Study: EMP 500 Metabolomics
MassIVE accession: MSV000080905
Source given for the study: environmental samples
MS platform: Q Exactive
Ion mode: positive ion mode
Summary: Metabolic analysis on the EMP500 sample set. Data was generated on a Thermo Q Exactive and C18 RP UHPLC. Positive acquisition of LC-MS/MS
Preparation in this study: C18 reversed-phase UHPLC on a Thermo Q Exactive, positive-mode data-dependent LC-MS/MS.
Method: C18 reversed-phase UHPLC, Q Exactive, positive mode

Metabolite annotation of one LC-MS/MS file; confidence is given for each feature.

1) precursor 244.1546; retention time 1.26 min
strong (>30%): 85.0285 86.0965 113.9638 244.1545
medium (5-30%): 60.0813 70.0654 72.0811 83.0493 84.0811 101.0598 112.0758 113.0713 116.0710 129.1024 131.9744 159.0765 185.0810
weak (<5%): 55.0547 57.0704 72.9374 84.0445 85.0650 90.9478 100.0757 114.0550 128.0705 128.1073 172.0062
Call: [M+H]+ of CAR 5:1, C12H21NO4 (rule-based lipid annotation).
Peak formulas, by exact mass: m/z 57.0704 C4H9+ | m/z 60.0813 C3H10N+ | m/z 70.0654 C4H8N+ | m/z 72.0811 C4H10N+ | m/z 83.0493 C5H7O+ | m/z 84.0445 C4H6NO+ | m/z 84.0811 C5H10N+ | m/z 85.0285 C4H5O2+ | m/z 85.0650 C5H9O+ | m/z 86.0965 C5H12N+ | m/z 100.0757 C5H10NO+ | m/z 101.0598 C5H9O2+ | m/z 112.0758 C6H10NO+ | m/z 114.0550 C5H8NO2+ | m/z 116.0710 C5H10NO2+ | m/z 185.0810 C9H13O4+ (loss of C3H9N) | m/z 244.1545 C12H22NO4+ precursor

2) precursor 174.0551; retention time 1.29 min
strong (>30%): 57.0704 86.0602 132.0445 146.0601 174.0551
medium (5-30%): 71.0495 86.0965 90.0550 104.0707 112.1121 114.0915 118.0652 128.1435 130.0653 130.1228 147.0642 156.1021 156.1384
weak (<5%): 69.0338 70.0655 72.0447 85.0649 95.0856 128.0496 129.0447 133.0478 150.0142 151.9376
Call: C10H8NO2+; most likely C10H7NO2 as [M+H]+. No structure assigned.
Peak formulas, by exact mass: m/z 118.0652 C8H8N+ (loss of C2O2) | m/z 128.0496 C9H6N+ (loss of CH2O2) | m/z 130.0653 C9H8N+ (loss of CO2) | m/z 132.0445 C8H6NO+ (loss of C2H2O) | m/z 146.0601 C9H8NO+ (loss of CO) | m/z 174.0551 C10H8NO2+ precursor
Candidates, with the chance of each: (2-oxo-2,3-dihydro-1H-indol-3-yl)acetic acid, O=C(O)CC1C(O)=Nc2ccccc21 as [M+H-H2O]+ (0.07) | Quinoline-3-carboxylic acid, O=C(O)c1cnc2ccccc2c1 as [M+H]+ (0.04) | none of these (0.89)

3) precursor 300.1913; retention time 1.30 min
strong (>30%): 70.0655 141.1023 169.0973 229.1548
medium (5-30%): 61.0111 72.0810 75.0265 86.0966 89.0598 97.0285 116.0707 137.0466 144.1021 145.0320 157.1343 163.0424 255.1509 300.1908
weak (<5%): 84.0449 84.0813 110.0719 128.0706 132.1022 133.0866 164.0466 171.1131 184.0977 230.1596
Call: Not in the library, but it fragments like diprotin A (CCC(C)C(N)C(=O)N1CCCC1C(=O)NC(C(=O)O)C(C)CC) offset by -42.0470 = -C3H6. That gives C14H25N3O4 ([M+H]+). The link is tentative.
Peak formulas, by exact mass: m/z 70.0655 C4H8N+ | m/z 72.0810 C4H10N+ | m/z 84.0449 C4H6NO+ | m/z 84.0813 C5H10N+ | m/z 86.0966 C5H12N+ | m/z 116.0707 C5H10NO2+ | m/z 132.1022 C6H14NO2+ | m/z 141.1023 C7H13N2O+ | m/z 169.0973 C8H13N2O2+ | m/z 229.1548 C11H21N2O3+ (loss of C3H5NO) | m/z 300.1908 C14H26N3O4+ precursor

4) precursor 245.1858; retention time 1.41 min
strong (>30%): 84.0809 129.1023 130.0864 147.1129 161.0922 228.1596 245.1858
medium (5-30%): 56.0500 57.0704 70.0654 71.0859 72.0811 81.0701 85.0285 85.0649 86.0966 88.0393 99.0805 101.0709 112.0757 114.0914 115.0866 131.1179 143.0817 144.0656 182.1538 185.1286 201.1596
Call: C12H25N2O3+; most likely C12H24N2O3 as [M+H]+. No structure assigned. Class: Carboxylic acids and derivatives.
Peak formulas, by exact mass: m/z 56.0500 C3H6N+ | m/z 57.0704 C4H9+ | m/z 70.0654 C4H8N+ | m/z 71.0859 C5H11+ | m/z 72.0811 C4H10N+ | m/z 81.0701 C6H9+ | m/z 84.0809 C5H10N+ | m/z 85.0285 C4H5O2+ | m/z 85.0649 C5H9O+ | m/z 86.0966 C5H12N+ | m/z 88.0393 C3H6NO2+ | m/z 99.0805 C6H11O+ | m/z 101.0709 C4H9N2O+ | m/z 112.0757 C6H10NO+ | m/z 114.0914 C6H12NO+ | m/z 115.0866 C5H11N2O+ | m/z 129.1023 C6H13N2O+ | m/z 130.0864 C6H12NO2+ | m/z 131.1179 C6H15N2O+ | m/z 143.0817 C6H11N2O2+ | m/z 144.0656 C6H10NO3+ | m/z 147.1129 C6H15N2O2+ (loss of C6H10O) | m/z 161.0922 C6H13N2O3+ (loss of C6H12) | m/z 182.1538 C11H20NO+ (loss of CH5NO2) | m/z 185.1286 C9H17N2O2+ (loss of C3H8O) | m/z 201.1596 C10H21N2O2+ (loss of C2H4O) | m/z 228.1596 C12H22NO3+ (loss of NH3) | m/z 245.1858 C12H25N2O3+ precursor
Candidates for C12H24N2O3 [M+H]+, with the chance of each: 6-amino-2-(hexanoylamino)hexanoic acid, CCCCCC(=O)NC(CCCCN)C(=O)O (0.30) | 6-amino-2-(4-methylpentanoylamino)hexanoic acid, CC(C)CCC(=O)NC(CCCCN)C(=O)O (in silico) (0.13) | none of these (0.57)

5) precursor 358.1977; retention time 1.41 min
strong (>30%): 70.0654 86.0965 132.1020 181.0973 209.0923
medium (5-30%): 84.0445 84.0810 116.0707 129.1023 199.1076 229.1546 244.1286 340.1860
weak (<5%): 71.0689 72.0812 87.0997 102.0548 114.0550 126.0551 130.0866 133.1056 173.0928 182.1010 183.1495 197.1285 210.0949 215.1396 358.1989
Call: C16H28N3O6+; most likely C16H27N3O6 as [M+H]+. No structure assigned. Class: Carboxylic acids and derivatives.
Peak formulas, by exact mass: m/z 70.0654 C4H8N+ | m/z 72.0812 C4H10N+ | m/z 84.0445 C4H6NO+ | m/z 84.0810 C5H10N+ | m/z 86.0965 C5H12N+ | m/z 102.0548 C4H8NO2+ | m/z 116.0707 C5H10NO2+ | m/z 129.1023 C6H13N2O+ | m/z 132.1020 C6H14NO2+ | m/z 181.0973 C9H13N2O2+ | m/z 199.1076 C9H15N2O3+ | m/z 209.0923 C10H13N2O3+ | m/z 215.1396 C10H19N2O3+ | m/z 229.1546 C11H21N2O3+ | m/z 244.1286 C10H18N3O4+ | m/z 340.1860 C16H26N3O5+ (loss of H2O) | m/z 358.1989 C16H28N3O6+ precursor
Candidates for C16H27N3O6 [M+H]+, with the chance of each: Pro-Glu-Ile, CCC(C)C(NC(=O)C(CCC(=O)O)NC(=O)C1CCCN1)C(=O)O (0.12) | Glu-Ile-Pro, CCC(C)C(NC(=O)C(N)CCC(=O)O)C(=O)N1CCCC1C(=O)O (0.03) | none of these (0.85)

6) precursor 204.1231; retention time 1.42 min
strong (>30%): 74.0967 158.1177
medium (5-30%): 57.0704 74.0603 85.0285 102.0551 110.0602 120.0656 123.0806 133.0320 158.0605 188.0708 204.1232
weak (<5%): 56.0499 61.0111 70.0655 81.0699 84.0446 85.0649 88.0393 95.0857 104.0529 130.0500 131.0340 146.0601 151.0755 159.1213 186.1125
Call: Composition C9H18NO4+; not identified further.
Peak formulas, by exact mass: m/z 57.0704 C4H9+ | m/z 74.0603 C3H8NO+ | m/z 74.0967 C4H12N+ | m/z 85.0285 C4H5O2+ | m/z 85.0649 C5H9O+ | m/z 102.0551 C4H8NO2+ | m/z 110.0602 C6H8NO+ (loss of C3H10O3) | m/z 120.0656 C4H10NO3+ (loss of C5H8O) | m/z 123.0806 C8H11O+ (loss of CH7NO3) | m/z 130.0500 C5H8NO3+ (loss of C4H10O) | m/z 158.1177 C8H16NO2+ (loss of CH2O2) | m/z 204.1232 C9H18NO4+ precursor

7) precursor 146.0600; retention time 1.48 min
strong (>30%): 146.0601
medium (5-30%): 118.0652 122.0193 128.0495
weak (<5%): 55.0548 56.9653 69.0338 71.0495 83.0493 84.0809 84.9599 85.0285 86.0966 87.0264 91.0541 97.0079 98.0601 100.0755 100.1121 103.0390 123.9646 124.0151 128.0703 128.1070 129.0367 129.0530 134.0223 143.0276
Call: Composition C9H8NO+; not identified further. May be an in-source fragment.
Peak formulas, by exact mass: m/z 69.0338 C4H5O+ (loss of C5H3N) | m/z 91.0541 C7H7+ (loss of C2HNO) | m/z 118.0652 C8H8N+ (loss of CO) | m/z 128.0495 C9H6N+ (loss of H2O) | m/z 146.0601 C9H8NO+ precursor

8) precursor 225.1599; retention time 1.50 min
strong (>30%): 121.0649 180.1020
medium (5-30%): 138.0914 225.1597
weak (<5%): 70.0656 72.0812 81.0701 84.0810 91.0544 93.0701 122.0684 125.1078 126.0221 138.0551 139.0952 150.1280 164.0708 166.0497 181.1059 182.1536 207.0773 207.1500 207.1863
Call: Composition C12H21N2O2+; not identified further. Class: Phenols.
Peak formulas, by exact mass: m/z 121.0649 C8H9O+ | m/z 138.0914 C8H12NO+ (loss of C4H9NO) | m/z 180.1020 C10H14NO2+ (loss of C2H7N) | m/z 225.1597 C12H21N2O2+ precursor

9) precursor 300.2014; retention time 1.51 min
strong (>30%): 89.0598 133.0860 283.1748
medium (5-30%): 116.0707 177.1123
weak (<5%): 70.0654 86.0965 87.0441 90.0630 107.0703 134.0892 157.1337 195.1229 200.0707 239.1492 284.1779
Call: Hexaethylene glycol, OCCOCCOCCOCCOCCOCCO; C12H26O7, [M+NH4]+. No standard was run.
Peak formulas, by exact mass: m/z 89.0598 C4H9O2+ (*CCOCCO) | m/z 133.0860 C6H13O3+ (*CCOCCOCCO) | m/z 283.1748 C12H27O7+ (loss of NH3)
Candidates for C12H26O7 [M+NH4]+, with the chance of each: Hexaethylene glycol, OCCOCCOCCOCCOCCOCCO (0.94) | none of these (0.06)

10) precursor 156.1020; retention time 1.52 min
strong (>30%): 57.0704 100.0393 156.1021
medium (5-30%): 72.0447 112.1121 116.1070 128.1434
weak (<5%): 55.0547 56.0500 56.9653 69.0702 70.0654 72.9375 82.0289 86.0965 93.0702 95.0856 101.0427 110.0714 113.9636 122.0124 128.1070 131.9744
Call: Composition C8H14NO2+; not identified further.
Peak formulas, by exact mass: m/z 57.0704 C4H9+ (loss of C4H5NO2) | m/z 69.0702 C5H9+ (loss of C3H5NO2) | m/z 72.0447 C3H6NO+ (loss of C5H8O) | m/z 95.0856 C7H11+ (loss of CH3NO2) | m/z 100.0393 C4H6NO2+ (loss of C4H8) | m/z 112.1121 C7H14N+ (loss of CO2) | m/z 128.1070 C7H14NO+ (loss of CO) | m/z 156.1021 C8H14NO2+ precursor

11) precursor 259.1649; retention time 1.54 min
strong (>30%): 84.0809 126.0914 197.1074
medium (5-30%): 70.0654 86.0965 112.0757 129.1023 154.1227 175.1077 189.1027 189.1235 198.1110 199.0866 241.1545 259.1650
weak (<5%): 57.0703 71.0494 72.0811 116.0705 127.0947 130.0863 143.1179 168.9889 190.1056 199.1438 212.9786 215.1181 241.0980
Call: C12H23N2O4+; most likely C12H22N2O4 as [M+H]+. No structure assigned. Class: Carboxylic acids and derivatives.
Peak formulas, by exact mass: m/z 70.0654 C4H8N+ | m/z 84.0809 C5H10N+ | m/z 86.0965 C5H12N+ | m/z 112.0757 C6H10NO+ | m/z 126.0914 C7H12NO+ | m/z 129.1023 C6H13N2O+ | m/z 143.1179 C7H15N2O+ | m/z 154.1227 C9H16NO+ | m/z 175.1077 C7H15N2O3+ (loss of C5H8O) | m/z 189.1027 C11H13N2O+ (loss of CH10O3) | m/z 189.1235 C8H17N2O3+ (loss of C4H6O) | m/z 241.1545 C12H21N2O3+ (loss of H2O) | m/z 259.1650 C12H23N2O4+ precursor
Candidates for C12H22N2O4 [M+H]+, with the chance of each: CCCC(=O)NCCCCC(NC(C)=O)C(=O)O (in silico) (0.12) | CCCC(=O)NC(CCCCNC(C)=O)C(=O)O (in silico) (0.11) | none of these (0.77)

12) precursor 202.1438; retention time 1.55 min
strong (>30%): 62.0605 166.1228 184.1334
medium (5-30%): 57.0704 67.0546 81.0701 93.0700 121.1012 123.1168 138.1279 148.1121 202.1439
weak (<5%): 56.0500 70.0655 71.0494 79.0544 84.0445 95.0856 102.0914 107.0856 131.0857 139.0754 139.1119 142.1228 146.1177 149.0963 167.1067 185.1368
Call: C10H20NO3+; most likely C10H19NO3 as [M+H]+. No structure assigned.
Peak formulas, by exact mass: m/z 57.0704 C4H9+ | m/z 62.0605 C2H8NO+ | m/z 67.0546 C5H7+ | m/z 71.0494 C4H7O+ | m/z 79.0544 C6H7+ | m/z 81.0701 C6H9+ | m/z 84.0445 C4H6NO+ | m/z 93.0700 C7H9+ | m/z 107.0856 C8H11+ (loss of C2H9NO3) | m/z 121.1012 C9H13+ (loss of CH7NO3) | m/z 123.1168 C9H15+ (loss of CH5NO3) | m/z 138.1279 C9H16N+ (loss of CH2O2 + H2O) | m/z 148.1121 C10H14N+ (loss of 3 H2O) | m/z 166.1228 C10H16NO+ (loss of 2 H2O) | m/z 167.1067 C10H15O2+ (loss of H2O + NH3) | m/z 184.1334 C10H18NO2+ (loss of H2O) | m/z 202.1439 C10H20NO3+ precursor
Candidates for C10H19NO3 [M+H]+, with the chance of each: 10-amino-9-oxodecanoic acid, NCC(=O)CCCCCCCC(=O)O (0.10) | none of these (0.90)

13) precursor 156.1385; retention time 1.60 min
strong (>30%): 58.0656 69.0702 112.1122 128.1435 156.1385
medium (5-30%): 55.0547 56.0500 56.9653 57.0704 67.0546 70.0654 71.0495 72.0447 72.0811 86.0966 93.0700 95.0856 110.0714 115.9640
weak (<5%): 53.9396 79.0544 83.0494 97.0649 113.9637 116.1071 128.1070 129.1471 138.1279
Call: Composition C9H18NO+; not identified further.
Peak formulas, by exact mass: m/z 55.0547 C4H7+ | m/z 56.0500 C3H6N+ | m/z 57.0704 C4H9+ (loss of C5H9NO) | m/z 58.0656 C3H8N+ (loss of C6H10O) | m/z 67.0546 C5H7+ (loss of C4H11NO) | m/z 69.0702 C5H9+ (loss of C4H9NO) | m/z 70.0654 C4H8N+ (loss of C5H10O) | m/z 71.0495 C4H7O+ (loss of C5H11N) | m/z 72.0447 C3H6NO+ (loss of C6H12) | m/z 72.0811 C4H10N+ (loss of C5H8O) | m/z 79.0544 C6H7+ (loss of C3H11NO) | m/z 83.0494 C5H7O+ (loss of C4H11N) | m/z 86.0966 C5H12N+ (loss of C4H6O) | m/z 93.0700 C7H9+ (loss of C2H9NO) | m/z 95.0856 C7H11+ (loss of C2H7NO) | m/z 97.0649 C6H9O+ (loss of C3H9N) | m/z 112.1122 C7H14N+ (loss of C2H4O) | m/z 128.1070 C7H14NO+ (loss of C2H4) | m/z 128.1435 C8H18N+ (loss of CO) | m/z 138.1279 C9H16N+ (loss of H2O) | m/z 156.1385 C9H18NO+ precursor

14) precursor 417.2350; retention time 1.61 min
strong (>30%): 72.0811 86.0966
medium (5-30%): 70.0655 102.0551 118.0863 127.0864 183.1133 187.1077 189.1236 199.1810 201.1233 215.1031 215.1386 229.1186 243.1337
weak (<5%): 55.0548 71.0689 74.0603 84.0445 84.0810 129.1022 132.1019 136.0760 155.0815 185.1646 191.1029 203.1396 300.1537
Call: C18H33N4O7+; most likely C18H32N4O7 as [M+H]+. No structure assigned. Class: Polypeptides.
Peak formulas, by exact mass: m/z 70.0655 C4H8N+ | m/z 72.0811 C4H10N+ | m/z 84.0810 C5H10N+ | m/z 86.0966 C5H12N+ | m/z 102.0551 C4H8NO2+ | m/z 118.0863 C5H12NO2+ | m/z 127.0864 C6H11N2O+ | m/z 129.1022 C6H13N2O+ | m/z 132.1019 C6H14NO2+ | m/z 183.1133 C9H15N2O2+ | m/z 187.1077 C8H15N2O3+ | m/z 189.1236 C8H17N2O3+ | m/z 191.1029 C7H15N2O4+ | m/z 199.1810 C11H23N2O+ | m/z 201.1233 C9H17N2O3+ | m/z 203.1396 C9H19N2O3+ | m/z 215.1031 C9H15N2O4+ | m/z 215.1386 C10H19N2O3+ | m/z 229.1186 C10H17N2O4+ | m/z 243.1337 C11H19N2O4+

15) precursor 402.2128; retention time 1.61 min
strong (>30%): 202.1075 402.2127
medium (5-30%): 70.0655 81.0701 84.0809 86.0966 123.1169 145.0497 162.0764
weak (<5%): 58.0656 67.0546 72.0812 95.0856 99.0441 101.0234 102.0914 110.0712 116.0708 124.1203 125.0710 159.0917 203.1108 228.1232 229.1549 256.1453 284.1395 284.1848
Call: C19H32NO8+; most likely C19H31NO8 as [M+H]+. No structure assigned. Class: Carboxylic acids and derivatives.
Peak formulas, by exact mass: m/z 70.0655 C4H8N+ | m/z 81.0701 C6H9+ | m/z 84.0809 C5H10N+ | m/z 86.0966 C5H12N+ | m/z 102.0914 C5H12NO+ | m/z 123.1169 C9H15+ | m/z 145.0497 C6H9O4+ | m/z 162.0764 C6H12NO4+ | m/z 202.1075 C9H16NO4+ | m/z 402.2127 C19H32NO8+ precursor
Candidates for C19H31NO8 [M+H]+, with the chance of each: CC1(C)CC(OC(=O)CCC(=O)O)CC(C)(C)N1CCOC(=O)CCC(=O)O (in silico) (0.22) | none of these (0.78)

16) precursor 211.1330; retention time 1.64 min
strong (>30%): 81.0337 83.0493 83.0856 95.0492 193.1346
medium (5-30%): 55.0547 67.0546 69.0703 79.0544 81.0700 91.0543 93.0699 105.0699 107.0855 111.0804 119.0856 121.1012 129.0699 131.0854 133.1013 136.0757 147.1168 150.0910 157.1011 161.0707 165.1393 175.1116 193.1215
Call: Composition C12H19O3+; not identified further.
Peak formulas, by exact mass: m/z 55.0547 C4H7+ | m/z 67.0546 C5H7+ | m/z 69.0703 C5H9+ | m/z 79.0544 C6H7+ | m/z 81.0337 C5H5O+ | m/z 81.0700 C6H9+ | m/z 83.0493 C5H7O+ | m/z 83.0856 C6H11+ | m/z 91.0543 C7H7+ | m/z 93.0699 C7H9+ | m/z 95.0492 C6H7O+ | m/z 105.0699 C8H9+ | m/z 107.0855 C8H11+ | m/z 111.0804 C7H11O+ | m/z 119.0856 C9H11+ (loss of C3H8O3) | m/z 121.1012 C9H13+ (loss of C3H6O3) | m/z 129.0699 C10H9+ (loss of C2H10O3) | m/z 131.0854 C10H11+ (loss of C2H8O3) | m/z 133.1013 C10H13+ (loss of C2H6O3) | m/z 147.1168 C11H15+ (loss of CH2O2 + H2O) | m/z 157.1011 C12H13+ (loss of 3 H2O) | m/z 175.1116 C12H15O+ (loss of 2 H2O) | m/z 193.1215 C12H17O2+ (loss of H2O)
Candidates for C12H18O3 [M+H]+, with the chance of each: 2-furan-octanoic acid, O=C(O)CCCCCCCc1ccco1 (0.47) | none of these (0.53)

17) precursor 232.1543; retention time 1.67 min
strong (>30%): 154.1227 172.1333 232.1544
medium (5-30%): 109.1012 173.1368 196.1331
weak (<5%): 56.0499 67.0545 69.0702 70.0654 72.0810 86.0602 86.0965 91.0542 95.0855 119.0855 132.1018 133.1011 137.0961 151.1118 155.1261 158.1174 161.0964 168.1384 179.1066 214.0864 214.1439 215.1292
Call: Composition C11H22NO4+; not identified further.
Peak formulas, by exact mass: m/z 109.1012 C8H13+ | m/z 133.1011 C10H13+ (loss of CH9NO4) | m/z 154.1227 C9H16NO+ (loss of C2H6O3) | m/z 172.1333 C9H18NO2+ (loss of C2H4O2) | m/z 196.1331 C11H18NO2+ (loss of 2 H2O) | m/z 232.1544 C11H22NO4+ precursor

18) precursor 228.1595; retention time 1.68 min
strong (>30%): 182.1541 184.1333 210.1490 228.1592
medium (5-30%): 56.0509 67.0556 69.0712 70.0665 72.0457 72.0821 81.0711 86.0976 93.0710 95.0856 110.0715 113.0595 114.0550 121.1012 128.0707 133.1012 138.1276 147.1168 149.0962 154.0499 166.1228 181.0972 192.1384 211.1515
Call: Composition C12H22NO3+; not identified further.
Peak formulas, by exact mass: m/z 95.0856 C7H11+ | m/z 113.0595 C6H9O2+ | m/z 114.0550 C5H8NO2+ | m/z 121.1012 C9H13+ | m/z 128.0707 C6H10NO2+ | m/z 133.1012 C10H13+ (loss of C2H9NO3) | m/z 138.1276 C9H16N+ (loss of C3H6O3) | m/z 147.1168 C11H15+ (loss of CH7NO3) | m/z 149.0962 C10H13O+ (loss of C2H9NO2) | m/z 166.1228 C10H16NO+ (loss of C2H6O2) | m/z 182.1541 C11H20NO+ (loss of CH2O2) | m/z 184.1333 C10H18NO2+ (loss of C2H4O) | m/z 192.1384 C12H18NO+ (loss of 2 H2O) | m/z 210.1490 C12H20NO2+ (loss of H2O) | m/z 228.1592 C12H22NO3+ precursor

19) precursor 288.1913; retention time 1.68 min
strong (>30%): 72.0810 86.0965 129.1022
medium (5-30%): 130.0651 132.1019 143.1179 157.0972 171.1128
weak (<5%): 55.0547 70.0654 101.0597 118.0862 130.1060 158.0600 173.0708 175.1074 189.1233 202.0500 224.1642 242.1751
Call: C13H26N3O4+; most likely C13H25N3O4 as [M+H]+. No structure assigned. Class: Carboxylic acids and derivatives.
Peak formulas, by exact mass: m/z 72.0810 C4H10N+ | m/z 86.0965 C5H12N+ | m/z 129.1022 C6H13N2O+ | m/z 130.0651 C9H8N+ | m/z 132.1019 C6H14NO2+ | m/z 143.1179 C7H15N2O+ | m/z 157.0972 C7H13N2O2+ | m/z 171.1128 C8H15N2O2+ | m/z 189.1233 C8H17N2O3+ (loss of C5H9NO)
Candidates for C13H25N3O4 [M+H]+, with the chance of each: Gly-Val-Leu, CC(C)CC(NC(=O)C(NC(=O)CN)C(C)C)C(=O)O (0.32) | Gly-Val-Ile, CCC(C)C(NC(=O)C(NC(=O)CN)C(C)C)C(=O)O (0.07) | none of these (0.61)

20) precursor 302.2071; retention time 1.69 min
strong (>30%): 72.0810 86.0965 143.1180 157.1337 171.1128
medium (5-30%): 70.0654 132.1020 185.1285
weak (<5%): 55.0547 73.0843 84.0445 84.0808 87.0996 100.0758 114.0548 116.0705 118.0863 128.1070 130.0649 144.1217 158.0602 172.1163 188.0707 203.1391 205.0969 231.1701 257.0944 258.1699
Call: C14H28N3O4+; most likely C14H27N3O4 as [M+H]+. No structure assigned.
Peak formulas, by exact mass: m/z 70.0654 C4H8N+ | m/z 72.0810 C4H10N+ | m/z 86.0965 C5H12N+ | m/z 132.1020 C6H14NO2+ | m/z 143.1180 C7H15N2O+ | m/z 157.1337 C8H17N2O+ | m/z 171.1128 C8H15N2O2+ | m/z 185.1285 C9H17N2O2+ | m/z 231.1701 C11H23N2O3+ (loss of C3H5NO)
Candidates for C14H27N3O4 [M+H]+, with the chance of each: Ala-Val-Ile, CCC(C)C(NC(=O)C(NC(=O)C(C)N)C(C)C)C(=O)O (0.18) | Ala-Val-Leu, CC(C)CC(NC(=O)C(NC(=O)C(C)N)C(C)C)C(=O)O (0.12) | none of these (0.70)

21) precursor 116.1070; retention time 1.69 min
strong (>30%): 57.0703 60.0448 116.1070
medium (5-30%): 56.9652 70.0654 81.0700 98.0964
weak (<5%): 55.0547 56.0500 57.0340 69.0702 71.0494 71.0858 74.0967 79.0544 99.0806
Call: Composition C6H14NO+; not identified further. Class: Carboxylic acids and derivatives.
Peak formulas, by exact mass: m/z 57.0703 C4H9+ (loss of C2H5NO) | m/z 60.0448 C2H6NO+ (loss of C4H8) | m/z 70.0654 C4H8N+ (loss of C2H6O) | m/z 81.0700 C6H9+ (loss of H2O + NH3) | m/z 98.0964 C6H12N+ (loss of H2O) | m/z 116.1070 C6H14NO+ precursor

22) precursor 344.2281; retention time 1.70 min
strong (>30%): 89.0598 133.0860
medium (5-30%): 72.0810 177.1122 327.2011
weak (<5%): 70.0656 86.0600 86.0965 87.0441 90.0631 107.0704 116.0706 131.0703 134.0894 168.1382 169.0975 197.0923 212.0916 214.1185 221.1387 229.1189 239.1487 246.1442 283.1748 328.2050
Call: heptaethylene glycol, OCCOCCOCCOCCOCCOCCOCCO; C14H30O8, [M+NH4]+. No standard was run. Class: Organooxygen compounds.
Peak formulas, by exact mass: m/z 89.0598 C4H9O2+ (*CCOCCO) | m/z 133.0860 C6H13O3+ (*CCOCCOCCO) | m/z 177.1122 C8H17O4+ (*CCOCCOCCOCCO) | m/z 327.2011 C14H31O8+ (loss of NH3)
Candidates for C14H30O8 [M+NH4]+, with the chance of each: heptaethylene glycol, OCCOCCOCCOCCOCCOCCOCCO (0.95) | none of these (0.05)
